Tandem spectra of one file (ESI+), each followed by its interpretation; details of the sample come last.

{"title": "S1", "charge_state": "1+", "selected_ion_mz": 318.1912, "data": [[95.0853,2712,"C7H11+"],[97.0646,9999,"C6H9O+"],[97.1011,3313,"C7H13+"],[99.0439,8705,"C5H7O2+"],[101.0596,5034,"C5H9O2+"],[109.0646,4926,"C7H9O+"],[111.0437,2907,"C6H7O2+"],[111.0801,3012,"C7H11O+"],[113.0595,3474,"C6H9O2+"],[115.0752,4821,"C6H11O2+"],[121.1008,2422],[123.0802,4631],[137.0958,2627,"C9H13O+"],[139.0751,3186,"C8H11O2+"],[157.0856,2817,"C8H13O3+"],[169.0856,6713,"C9H13O3+"],[283.1169,3286],[283.1529,5078,"C15H23O5+"],[300.1176,3203],[301.1270,5737],[301.1635,7470,"C15H25O6+"],[318.1921,4882,"precursor"]]}
Annotation: Ion C15H28NO6+, likely [M+NH4]+ of C15H24O6; structure open. Observed at 86 s. Collision energy 32.

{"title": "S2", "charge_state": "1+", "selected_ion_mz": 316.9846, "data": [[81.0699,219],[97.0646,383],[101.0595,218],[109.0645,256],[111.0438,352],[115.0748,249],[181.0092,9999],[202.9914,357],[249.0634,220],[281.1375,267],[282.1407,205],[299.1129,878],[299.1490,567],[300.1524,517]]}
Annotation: Unknown. Observed at 84 s. Collision energy 32.

{"title": "S3", "charge_state": "1+", "selected_ion_mz": 211.1330, "data": [[81.0697,2224,"C6H9+"],[93.0698,1609,"C7H9+"],[95.0852,2201,"C7H11+"],[107.0853,3364,"C8H11+"],[109.0649,2397,"C7H9O+"],[109.1009,2455,"C8H13+"],[111.0801,1918,"C7H11O+"],[113.0593,1511,"C6H9O2+"],[119.0850,2292,"C9H11+"],[123.0799,2712],[123.1166,2497],[133.1007,2335,"C10H13+"],[135.0797,2156,"C9H11O+"],[147.1165,4069,"C11H15+"],[151.0754,2362,"C9H11O2+"],[151.1114,9999,"C10H15O+"],[153.0541,1761,"C8H9O3+"],[153.0906,1532,"C9H13O2+"],[165.1270,1627,"C11H17O+"],[175.1117,2678,"C12H15O+"],[193.1214,5522,"C12H17O2+"],[211.1294,3501]]}
Annotation: Composition C12H19O3+; not identified further. Observed at 72 s. Collision energy 32.

{"title": "S4", "charge_state": "1+", "selected_ion_mz": 758.5716, "data": [[60.0808,381],[70.0651,673,"C4H8N+"],[86.0962,1947,"C5H12N+"],[124.9995,1100,"C2H6O4P+"],[184.0728,9999,"C5H15NO4P+"],[758.5709,2724,"precursor"]]}
Annotation: [M+H]+ of PC 34:2, C42H80NO8P (rule-based lipid annotation). Observed at 73 s. Collision energy 32.

{"title": "S5", "charge_state": "1+", "selected_ion_mz": 348.2015, "data": [[81.0697,722,"C6H9+"],[95.0853,474,"C7H11+"],[97.0645,1225,"C6H9O+"],[99.0436,657,"C5H7O2+"],[101.0595,1625,"C5H9O2+"],[109.0645,4126,"C7H9O+"],[111.0437,929,"C6H7O2+"],[113.0593,692,"C6H9O2+"],[115.0749,411,"C6H11O2+"],[123.0801,1373],[127.0749,481,"C7H11O2+"],[167.0695,512,"C9H11O3+"],[169.0855,9999,"C9H13O3+"],[185.0805,595,"C9H13O4+"],[187.0959,553,"C9H15O4+"],[225.1121,485],[280.0904,512],[313.1259,669],[313.1640,2047,"C16H25O6+"],[331.1364,726],[331.1745,2219,"C16H27O7+"],[348.2026,543,"precursor"]]}
Annotation: Ion C16H30NO7+, likely [M+NH4]+ of C16H26O7; structure open. Observed at 83 s. Collision energy 32.

{"title": "S6", "charge_state": "1+", "selected_ion_mz": 212.1758, "data": [[70.0651,682,"C4H8N+"],[72.0807,3820,"C4H10N+"],[84.0807,1455,"C5H10N+"],[85.0759,189],[96.0444,194],[96.0810,349,"C6H10N+"],[98.0598,381,"C5H8NO+"],[100.0758,266,"C5H10NO+"],[110.0961,762,"C7H12N+"],[112.1118,297,"C7H14N+"],[124.0755,1561,"C7H10NO+"],[126.0911,1743,"C7H12NO+"],[127.1223,396,"C7H15N2+"],[128.1070,197],[138.0912,184],[141.1019,2722,"C7H13N2O+"],[143.1177,1215,"C7H15N2O+"],[155.1179,384,"C8H15N2O+"],[180.1491,5888,"C10H18N3+"],[194.1649,256,"C11H20N3+"],[195.1490,1054,"C11H19N2O+"],[212.1756,9999,"precursor"]]}
Annotation: Composition C11H22N3O+; not identified further. Observed at 77 s. Collision energy 32.

{"title": "S7", "charge_state": "1+", "selected_ion_mz": 244.1548, "data": [[62.0601,1600],[81.0697,2160,"C6H9+"],[93.0699,1413,"C7H9+"],[95.0856,1808,"C7H11+"],[99.0441,1285,"C5H7O2+"],[102.0912,9999],[103.0947,1936],[109.0648,2156,"C7H9O+"],[121.1009,6318],[123.0801,7016],[123.1165,2326],[139.1118,1515,"C9H15O+"],[149.0962,4038,"C10H13O+"],[163.1116,1389,"C11H15O+"],[167.1064,9228,"C10H15O2+"],[169.0858,7060,"C9H13O3+"],[181.1216,2024,"C11H17O2+"],[185.1167,1372,"C10H17O3+"],[209.1168,3071,"C12H17O3+"],[209.1533,1444],[226.1813,1433],[227.1279,3896,"C12H19O4+"]]}
Annotation: Composition C12H22NO4+; not identified further. Observed at 73 s. Collision energy 32.

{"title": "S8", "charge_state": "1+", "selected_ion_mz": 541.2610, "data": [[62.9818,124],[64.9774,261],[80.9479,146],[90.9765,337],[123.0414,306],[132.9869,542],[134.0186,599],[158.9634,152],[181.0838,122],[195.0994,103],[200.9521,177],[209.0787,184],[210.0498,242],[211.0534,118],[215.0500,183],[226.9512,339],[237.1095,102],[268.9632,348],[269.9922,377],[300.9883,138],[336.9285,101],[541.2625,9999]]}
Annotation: No confident match or formula. Observed at 82 s. Collision energy 32.

{"title": "S9", "charge_state": "1+", "selected_ion_mz": 204.1707, "data": [[58.0652,760,"C3H8N+"],[72.0806,9999,"C4H10N+"],[84.0807,357,"C5H10N+"],[88.0392,1163,"C3H6NO2+"],[109.0647,206],[112.1118,566,"C7H14N+"],[113.1153,474],[116.0703,3801,"C5H10NO2+"],[129.1382,404,"C7H17N2+"],[130.0859,705,"C6H12NO2+"],[130.1419,628],[133.0968,939,"C5H13N2O2+"],[155.1177,590,"C8H15N2O+"],[169.0857,355],[172.1437,220,"C8H18N3O+"],[187.1436,6713,"C9H19N2O2+"],[204.1703,7538,"precursor"]]}
Annotation: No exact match. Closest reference: 3-hydroxypropionyl spermidine, NCCCNCCCCNC(=O)CCO ([M+H]+ 218.1863), shifted by -14.0157 (-CH2). That gives C9H21N3O2 ([M+H]+). Most simply one CH2 fewer (demethylated form or lower homolog), position undetermined. The formula is firmer than the structure. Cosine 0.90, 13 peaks. Observed at 75 s. Collision energy 32.

{"title": "S10", "charge_state": "1+", "selected_ion_mz": 227.1281, "data": [[69.0698,1704,"C5H9+"],[81.0698,1979,"C6H9+"],[90.9765,1886],[93.0698,1963,"C7H9+"],[95.0854,2695,"C7H11+"],[97.0646,1750,"C6H9O+"],[107.0854,2859,"C8H11+"],[109.0645,4253,"C7H9O+"],[109.1009,2372,"C8H13+"],[111.0438,1877,"C6H7O2+"],[113.0594,1656,"C6H9O2+"],[121.1009,5937],[123.0801,9999],[139.1114,1922,"C9H15O+"],[149.0957,3652,"C10H13O+"],[163.1113,2824,"C11H15O+"],[167.1062,3261,"C10H15O2+"],[169.0854,6669,"C9H13O3+"],[181.1211,1789,"C11H17O2+"],[191.1063,3252,"C12H15O2+"],[209.1163,2358,"C12H17O3+"],[227.1286,2467,"precursor"]]}
Annotation: Composition C12H19O4+; not identified further. Observed at 73 s. Collision energy 32.

{"title": "S11", "charge_state": "1+", "selected_ion_mz": 420.2594, "data": [[55.0544,1609,"C4H7+"],[57.0336,1576,"C3H5O+"],[59.0492,1742,"C3H7O+"],[67.0542,1493,"C5H7+"],[69.0699,1770,"C5H9+"],[71.0490,1628,"C4H7O+"],[71.0854,1454,"C5H11+"],[81.0699,1599,"C6H9+"],[95.0855,3012,"C7H11+"],[97.0647,9892,"C6H9O+"],[99.0439,9999,"C5H7O2+"],[101.0596,4404,"C5H9O2+"],[109.0650,1720,"C7H9O+"],[111.0806,3144,"C7H11O+"],[113.0595,5331,"C6H9O2+"],[115.0752,3318,"C6H11O2+"],[121.1005,1399],[123.0799,5639],[137.0959,1566,"C9H13O+"],[157.0858,2279,"C8H13O3+"],[169.0855,1376,"C9H13O3+"],[300.9944,1869]]}
Annotation: Ion C20H38NO8+, likely [M+NH4]+ of C20H34O8; structure open. Observed at 71 s. Collision energy 32.

{"title": "S12", "charge_state": "1+", "selected_ion_mz": 290.1598, "data": [[81.0697,479,"C6H9+"],[101.0596,2062,"C5H9O2+"],[109.0647,2082,"C7H9O+"],[111.0439,1539,"C6H7O2+"],[121.1008,1256],[123.0802,1150],[123.1165,445],[127.0751,2522,"C7H11O2+"],[129.0541,388],[139.1114,1616,"C9H15O+"],[157.1223,544,"C9H17O2+"],[159.0276,1429,"C6H7O5+"],[167.1064,1673,"C10H15O2+"],[169.0855,9999,"C9H13O3+"],[185.1166,1766,"C10H17O3+"],[191.1058,307],[209.1165,413,"C12H17O3+"],[227.1275,4216,"C12H19O4+"],[237.1121,473,"C13H17O4+"],[255.1222,1083,"C13H19O5+"],[273.1329,3784,"C13H21O6+"],[290.1588,4062,"precursor"]]}
Annotation: Composition C13H24NO6+; not identified further. Observed at 81 s. Collision energy 32.

{"title": "S13", "charge_state": "1+", "selected_ion_mz": 248.1496, "data": [[71.0491,5381,"C4H7O+"],[85.0645,2898,"C5H9O+"],[93.0698,3785,"C7H9+"],[95.0855,2876,"C7H11+"],[97.0647,5390,"C6H9O+"],[99.0435,4471,"C5H7O2+"],[101.0593,5661,"C5H9O2+"],[107.0855,4056,"C8H11+"],[111.0439,2796,"C6H7O2+"],[111.0801,3773,"C7H11O+"],[113.0595,5611,"C6H9O2+"],[123.0799,3385],[125.0959,3447,"C8H13O+"],[135.0803,3116,"C9H11O+"],[137.0955,9999,"C9H13O+"],[153.0907,2709,"C9H13O2+"],[167.1063,2958,"C10H15O2+"],[171.0649,4652,"C8H11O4+"],[195.1014,4123,"C11H15O3+"],[213.0745,2560],[213.1115,6066,"C11H17O4+"],[231.1224,4160,"C11H19O5+"]]}
Annotation: Ion C11H22NO5+, likely [M+NH4]+ of C11H18O5; structure open. Observed at 73 s. Collision energy 32.

{"title": "S14", "charge_state": "1+", "selected_ion_mz": 362.2177, "data": [[55.0544,1947,"C4H7+"],[57.0336,2042,"C3H5O+"],[59.0492,1576,"C3H7O+"],[67.0542,1478,"C5H7+"],[69.0697,1932,"C5H9+"],[71.0489,1859,"C4H7O+"],[73.0648,1157,"C4H9O+"],[85.0645,1637,"C5H9O+"],[93.0698,1429,"C7H9+"],[95.0852,1666,"C7H11+"],[97.0647,7577,"C6H9O+"],[99.0439,9999,"C5H7O2+"],[101.0597,3769,"C5H9O2+"],[109.0649,1227,"C7H9O+"],[111.0802,3066,"C7H11O+"],[113.0595,3825,"C6H9O2+"],[115.0750,2027,"C6H11O2+"],[123.0801,2871],[131.0706,1277,"C6H11O3+"],[157.0854,2871,"C8H13O3+"],[345.1922,1920,"C17H29O7+"],[362.2167,7074,"precursor"]]}
Annotation: Ion C17H32NO7+, likely [M+NH4]+ of C17H28O7; structure open. Observed at 74 s. Collision energy 32.

{"title": "S15", "charge_state": "1+", "selected_ion_mz": 290.1602, "data": [[97.0644,1628,"C6H9O+"],[99.0437,939,"C5H7O2+"],[101.0595,2597,"C5H9O2+"],[109.0644,2496,"C7H9O+"],[111.0438,2096,"C6H7O2+"],[111.0801,680,"C7H11O+"],[113.0595,824,"C6H9O2+"],[121.1008,1864],[123.0800,1589],[123.1164,684],[127.0749,2619,"C7H11O2+"],[139.1114,2012,"C9H15O+"],[149.0959,767,"C10H13O+"],[167.1061,2019,"C10H15O2+"],[169.0855,9999,"C9H13O3+"],[171.1011,726,"C9H15O3+"],[185.1169,2018,"C10H17O3+"],[227.1275,4228,"C12H19O4+"],[241.1076,1036,"C12H17O5+"],[255.1221,1566,"C13H19O5+"],[273.1331,5209,"C13H21O6+"],[290.1585,4426,"precursor"]]}
Annotation: Composition C13H24NO6+; not identified further. Observed at 72 s. Collision energy 32.

{"title": "S16", "charge_state": "1+", "selected_ion_mz": 216.1709, "data": [[70.0650,953,"C4H8N+"],[72.0806,2649,"C4H10N+"],[80.9478,1700],[84.0806,9999,"C5H10N+"],[86.0963,1316,"C5H12N+"],[88.0392,360],[90.9766,458],[110.0962,1352,"C7H12N+"],[116.0704,1550,"C5H10NO2+"],[130.0858,243],[141.1382,496,"C8H17N2+"],[147.1126,895,"C6H15N2O2+"],[185.1280,1557,"C9H17N2O2+"],[199.1443,406,"C10H19N2O2+"],[216.1705,3833,"precursor"]]}
Annotation: Ion C10H22N3O2+, likely [M+H]+ of C10H21N3O2; structure open. Observed at 76 s. Collision energy 32.

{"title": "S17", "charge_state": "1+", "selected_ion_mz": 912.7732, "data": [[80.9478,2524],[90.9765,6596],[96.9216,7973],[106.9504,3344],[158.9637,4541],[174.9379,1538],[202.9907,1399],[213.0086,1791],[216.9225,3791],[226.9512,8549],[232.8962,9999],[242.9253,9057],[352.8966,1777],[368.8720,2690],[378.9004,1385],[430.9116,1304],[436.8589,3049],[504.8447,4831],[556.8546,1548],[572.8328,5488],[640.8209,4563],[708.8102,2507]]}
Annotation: Not annotated. Observed at 80 s. Collision energy 32.

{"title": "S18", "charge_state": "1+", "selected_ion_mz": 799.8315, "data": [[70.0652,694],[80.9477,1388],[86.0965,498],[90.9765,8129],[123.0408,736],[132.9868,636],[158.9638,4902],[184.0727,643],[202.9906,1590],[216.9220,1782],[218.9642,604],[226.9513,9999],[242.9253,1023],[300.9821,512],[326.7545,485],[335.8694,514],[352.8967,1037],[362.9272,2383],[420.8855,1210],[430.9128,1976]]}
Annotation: No annotation. Observed at 82 s. Collision energy 32.

{"title": "S19", "charge_state": "1+", "selected_ion_mz": 304.1753, "data": [[72.0806,2416],[90.9765,1837],[97.0645,2873,"C6H9O+"],[101.0595,4582,"C5H9O2+"],[103.0388,3928,"C4H7O3+"],[109.0646,3737,"C7H9O+"],[111.0435,2810,"C6H7O2+"],[113.0593,1844,"C6H9O2+"],[121.1007,4104],[123.0803,3415],[125.0594,2176,"C7H9O2+"],[127.0751,9018,"C7H11O2+"],[139.1111,3921,"C9H15O+"],[165.0904,2834,"C10H13O2+"],[167.1057,4538,"C10H15O2+"],[169.0855,8759,"C9H13O3+"],[176.0652,2373],[185.1170,7939,"C10H17O3+"],[214.8845,1809],[251.1273,2602,"C14H19O4+"],[269.1379,6586,"C14H21O5+"],[287.1486,9999,"C14H23O6+"]]}
Annotation: Composition C14H26NO6+; not identified further. Observed at 80 s. Collision energy 32.

{"title": "S20", "charge_state": "1+", "selected_ion_mz": 658.5430, "data": [[57.0700,1335,"C4H9+"],[67.0542,1108,"C5H7+"],[71.0855,914,"C5H11+"],[80.9479,860],[81.0698,1183,"C6H9+"],[85.1010,906,"C6H13+"],[90.9764,2971],[93.0698,794,"C7H9+"],[95.0855,1148,"C7H11+"],[114.8931,1068],[158.9638,1218],[181.0093,867],[202.9913,2346],[203.9939,1385],[216.9236,923],[226.9511,2905],[293.2273,767,"C22H29+"],[311.2372,1359,"C22H31O+"],[313.2731,9999,"C19H37O3+"],[385.2734,1015,"C25H37O3+"],[623.5045,2279,"C41H67O4+"],[641.5094,873,"C41H69O5+"]]}
Annotation: [M+NH4]+ of DG 16:0_22:6, C41H68O5 (rule-based lipid annotation). Observed at 82 s. Collision energy 32.

{"title": "S21", "charge_state": "1+", "selected_ion_mz": 262.1652, "data": [[59.0493,841,"C3H7O+"],[72.0807,2104],[84.0806,1054],[97.0648,1628,"C6H9O+"],[99.0804,3098,"C6H11O+"],[101.0596,4282,"C5H9O2+"],[109.0646,3903,"C7H9O+"],[113.0593,2641,"C6H9O2+"],[116.0704,979],[117.0544,965,"C5H9O3+"],[121.1008,1515],[123.0802,2212],[125.0597,955,"C7H9O2+"],[127.0750,2805,"C7H11O2+"],[167.1066,2257,"C10H15O2+"],[169.0857,9999,"C9H13O3+"],[185.1171,920,"C10H17O3+"],[191.1177,1126],[209.1163,908,"C12H17O3+"],[227.1276,5712,"C12H19O4+"],[245.1014,892],[245.1375,957,"C12H21O5+"]]}
Annotation: Composition C12H24NO5+; not identified further. Observed at 76 s. Collision energy 32.

{"title": "S22", "charge_state": "1+", "selected_ion_mz": 229.2026, "data": [[58.0651,98],[81.0697,148],[84.0807,134],[107.0851,105],[109.0646,419,"C7H9O+"],[109.1011,135],[112.1118,427,"C7H14N+"],[113.0706,1398,"C5H9N2O+"],[123.0798,161],[129.1383,182],[147.1163,107],[151.1116,107],[155.1175,4589,"C8H15N2O+"],[169.0857,207],[172.1438,168],[193.1211,128],[212.1753,922,"C11H22N3O+"],[229.2019,9999,"precursor"]]}
Annotation: Ion C11H25N4O+, likely [M+H]+ of C11H24N4O; structure open. Observed at 74 s. Collision energy 32.
Possible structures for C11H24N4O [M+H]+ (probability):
  15% NCCCNCCCCN1CCCNC1=O (in silico)
  3% N-(3-aminopropyl)-N'-(3-isocyanatopropyl)butane-1,4-diamine, NCCCNCCCCNCCCN=C=O
  82% something else

{"title": "S23", "charge_state": "1+", "selected_ion_mz": 260.1493, "data": [[95.0854,3437,"C7H11+"],[97.0647,5283,"C6H9O+"],[99.0439,5888,"C5H7O2+"],[101.0597,1501,"C5H9O2+"],[109.0647,3921,"C7H9O+"],[109.1010,3891,"C8H13+"],[111.0437,2455,"C6H7O2+"],[123.0802,2092],[133.1007,1612,"C10H13+"],[137.0958,5590,"C9H13O+"],[155.1063,3322,"C9H15O2+"],[161.0957,1473,"C11H13O+"],[165.0908,3171,"C10H13O2+"],[169.0857,4201,"C9H13O3+"],[179.1062,6537,"C11H15O2+"],[183.1013,2900,"C10H15O3+"],[189.0901,1383,"C12H13O2+"],[197.1165,4404,"C11H17O3+"],[207.1012,4440,"C12H15O3+"],[225.1118,9999,"C12H17O4+"],[243.1224,5937,"C12H19O5+"],[260.1486,3640,"precursor"]]}
Annotation: Composition C12H22NO5+; not identified further. Observed at 84 s. Collision energy 32.

{"title": "S24", "charge_state": "1+", "selected_ion_mz": 436.2543, "data": [[57.0336,1783,"C3H5O+"],[59.0491,1893,"C3H7O+"],[67.0542,1682,"C5H7+"],[69.0697,1435,"C5H9+"],[71.0489,2990,"C4H7O+"],[73.0644,1167,"C4H9O+"],[81.0695,1416,"C6H9+"],[83.0488,1448,"C5H7O+"],[95.0489,1893,"C6H7O+"],[95.0856,2107,"C7H11+"],[97.0647,9110,"C6H9O+"],[99.0439,9999,"C5H7O2+"],[101.0594,3523,"C5H9O2+"],[109.0649,1764,"C7H9O+"],[109.1008,1399,"C8H13+"],[111.0800,3401,"C7H11O+"],[113.0591,5473,"C6H9O2+"],[115.0747,2727,"C6H11O2+"],[123.0799,3598],[139.0747,1354,"C8H11O2+"],[157.0862,2286,"C8H13O3+"],[436.2481,3852]]}
Annotation: Ion C20H38NO9+, likely [M+NH4]+ of C20H34O9; structure open. Observed at 72 s. Collision energy 32.

{"title": "S25", "charge_state": "1+", "selected_ion_mz": 297.2429, "data": [[57.0700,1428,"C4H9+"],[67.0541,1721,"C5H7+"],[69.0698,1949,"C5H9+"],[81.0696,2737,"C6H9+"],[83.0854,1597,"C6H11+"],[93.0699,1944,"C7H9+"],[95.0854,4096,"C7H11+"],[97.0648,2174,"C6H9O+"],[99.0435,1969,"C5H7O2+"],[107.0854,1898,"C8H11+"],[109.0646,1490,"C7H9O+"],[109.1011,4585,"C8H13+"],[111.0802,1774,"C7H11O+"],[121.1008,2959],[123.0802,4785],[123.1166,2063],[135.1165,1647,"C10H15+"],[137.0958,2293,"C9H13O+"],[261.2208,1661,"C18H29O+"],[279.1584,1461],[279.2310,9999,"C18H31O2+"],[297.2411,2583,"precursor"]]}
Annotation: Composition C18H33O3+; not identified further. Observed at 74 s. Collision energy 32.

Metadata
Organism: Mus musculus
Instrument: Thermo Q Exactive HF hybrid Orbitrap
Medium: standard chow diet
Material: liver
Project: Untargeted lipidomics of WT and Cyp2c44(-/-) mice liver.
